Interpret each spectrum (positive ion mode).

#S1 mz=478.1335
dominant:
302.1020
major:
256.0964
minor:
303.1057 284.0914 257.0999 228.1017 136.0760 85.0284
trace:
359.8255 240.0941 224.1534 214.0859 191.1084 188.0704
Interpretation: Composition C22H24NO11+; not identified further. (p = 0.94). RT 3.0 min.
Peaks: 85.0284 = C4H5O2+; 136.0760 = C8H10NO+; 188.0704 = C11H10NO2+; 214.0859 = C13H12NO2+; 228.1017 = C14H14NO2+; 256.0964 = C15H14NO3+; 284.0914 = C16H14NO4+; 302.1020 = C16H16NO5+

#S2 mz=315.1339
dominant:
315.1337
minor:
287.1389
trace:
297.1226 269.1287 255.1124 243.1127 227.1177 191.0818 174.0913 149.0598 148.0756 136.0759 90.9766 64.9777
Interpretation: Ion C17H19N2O4+, likely [M+H]+ of C17H18N2O4; structure open. (p = 0.82). RT 3.9 min.
Peaks: 136.0759 = C8H10NO+; 148.0756 = C9H10NO+; 149.0598 = C9H9O2+; 174.0913 = C11H12NO+; 191.0818 = C10H11N2O2+; 227.1177 = C14H15N2O+ (C3H4O3 lost); 243.1127 = C14H15N2O2+ (C3H4O2 lost); 255.1124 = C15H15N2O2+ (C2H4O2 lost); 269.1287 = C16H17N2O2+ (CH2O2 lost); 287.1389 = C16H19N2O3+ (CO lost); 297.1226 = C17H17N2O3+ (H2O lost); 315.1337 = precursor

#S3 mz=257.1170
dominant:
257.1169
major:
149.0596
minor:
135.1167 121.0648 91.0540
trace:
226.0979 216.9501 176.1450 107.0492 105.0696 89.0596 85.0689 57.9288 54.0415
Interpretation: Ion C16H17O3+, likely [M+H]+ of C16H16O3; structure open. (p = 0.95). RT 4.2 min.
Peaks: 91.0540 = C7H7+; 105.0696 = C8H9+; 107.0492 = C7H7O+; 121.0648 = C8H9O+; 149.0596 = C9H9O2+; 226.0979 = C15H14O2+•; 257.1169 = precursor

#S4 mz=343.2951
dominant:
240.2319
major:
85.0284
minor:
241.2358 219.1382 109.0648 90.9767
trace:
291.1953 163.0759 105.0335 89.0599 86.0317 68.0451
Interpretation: Lauramidopropyl betaine, CCCCCCCCCCCC(=O)NCCC[N+](C)(C)CC(=O)[O-] or a close isomer (C19H39N2O3, [M]+). Class: Carboxylic acids and derivatives. (p = 0.93). RT 4.2 min.
Peaks: 85.0284 = C4H5O2+; 105.0335 = C7H5O+; 109.0648 = C7H9O+; 163.0759 = C10H11O2+; 240.2319 = C15H30NO+
Ranked candidates for C19H38N2O3 [M]+: Lauramidopropyl betaine, CCCCCCCCCCCC(=O)NCCC[N+](C)(C)CC(=O)[O-], p=93%; something else, p=7%

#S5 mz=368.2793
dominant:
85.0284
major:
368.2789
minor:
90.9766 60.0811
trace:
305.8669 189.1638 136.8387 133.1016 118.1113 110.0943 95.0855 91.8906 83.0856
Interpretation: Composition C21H38NO4+; not identified further. Class: Fatty Acyls. (p = 1.00). RT 4.5 min.
Peaks: 60.0811 = C3H10N+; 85.0284 = C4H5O2+; 95.0855 = C7H11+; 189.1638 = C14H21+; 368.2789 = precursor

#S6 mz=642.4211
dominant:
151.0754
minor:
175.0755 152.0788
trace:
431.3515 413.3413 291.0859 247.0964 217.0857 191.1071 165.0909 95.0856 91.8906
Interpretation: Ion C34H60NO10+, likely [M+NH4]+ of C34H56O10; structure open. Class: Prenol lipids. (p = 0.94). RT 5.2 min.
Peaks: 151.0754 = C9H11O2+; 175.0755 = C11H11O2+; 217.0857 = C13H13O3+; 247.0964 = C14H15O4+; 291.0859 = C15H15O6+; 431.3515 = C28H47O3+

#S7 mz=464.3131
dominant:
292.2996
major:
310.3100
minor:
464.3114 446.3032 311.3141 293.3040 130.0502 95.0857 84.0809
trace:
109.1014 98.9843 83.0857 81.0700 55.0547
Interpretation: Ion C23H47NO6P+, likely [M+H]+ of C23H46NO6P; structure open. Class: Glycerophospholipids. (p = 0.95). RT 5.5 min.
Peaks: 55.0547 = C4H7+; 81.0700 = C6H9+; 83.0857 = C6H11+; 84.0809 = C5H10N+; 95.0857 = C7H11+; 98.9843 = H4O4P+; 109.1014 = C8H13+; 130.0502 = C5H8NO3+; 292.2996 = C20H38N+; 310.3100 = C20H40NO+; 446.3032 = C23H45NO5P+ (H2O lost); 464.3114 = precursor
Ranked candidates for C23H46NO6P [M+H]+: CCCCCC=CCC=CCCCCCCCCNCCOP(=O)(O)OCC(O)CO (in silico), p=13%; something else, p=87%

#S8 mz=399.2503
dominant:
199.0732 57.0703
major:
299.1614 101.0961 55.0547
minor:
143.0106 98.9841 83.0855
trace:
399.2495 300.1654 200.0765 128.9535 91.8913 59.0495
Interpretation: Composition C18H40O7P+; not identified further. Class: Organic phosphoric acids and derivatives. (p = 1.00). RT 5.6 min.
Peaks: 55.0547 = C4H7+; 57.0703 = C4H9+; 59.0495 = C3H7O+; 83.0855 = C6H11+; 98.9841 = H4O4P+; 101.0961 = C6H13O+; 143.0106 = C2H8O5P+; 199.0732 = C6H16O5P+; 299.1614 = C12H28O6P+; 399.2495 = precursor

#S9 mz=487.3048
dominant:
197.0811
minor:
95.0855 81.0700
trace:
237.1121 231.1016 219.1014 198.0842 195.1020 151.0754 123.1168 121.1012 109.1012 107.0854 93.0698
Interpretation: Composition C29H43O6+; not identified further. Class: Prenol lipids. (p = 1.00). RT 6.5 min.
Peaks: 81.0700 = C6H9+; 93.0698 = C7H9+; 95.0855 = C7H11+; 107.0854 = C8H11+; 109.1012 = C8H13+; 121.1012 = C9H13+; 123.1168 = C9H15+; 151.0754 = C9H11O2+; 195.1020 = C11H15O3+; 197.0811 = C10H13O4+; 219.1014 = C13H15O3+; 231.1016 = C14H15O3+; 237.1121 = C13H17O4+

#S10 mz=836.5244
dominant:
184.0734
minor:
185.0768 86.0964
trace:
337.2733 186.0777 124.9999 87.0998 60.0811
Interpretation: Precursor ion composition C49H75NO8P+; no structure assigned. RT 6.8 min.
Peaks: 86.0964 = C5H12N+; 124.9999 = C2H6O4P+; 184.0734 = C5H15NO4P+

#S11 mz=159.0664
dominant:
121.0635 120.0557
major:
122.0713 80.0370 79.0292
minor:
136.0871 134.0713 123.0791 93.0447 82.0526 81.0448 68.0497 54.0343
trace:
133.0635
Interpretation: Formula only (level 4): ion C8H7N4+; adduct uncertain. RT 8.1 min.
Peaks: 54.0343 = C3H4N+; 79.0292 = C4H3N2+ (C4H4N2 lost); 80.0370 = C4H4N2+•; 81.0448 = C4H5N2+ (C4H2N2 lost); 93.0447 = C5H5N2+ (C3H2N2 lost); 120.0557 = C6H6N3+ (C2HN lost)

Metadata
Sample origin: Mus sp.
Acquired on: Q Exactive
Run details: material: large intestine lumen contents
Dataset: Mice GI lumen contents
Tags: Metabolomics, Mice, Mice GI contents
Accession: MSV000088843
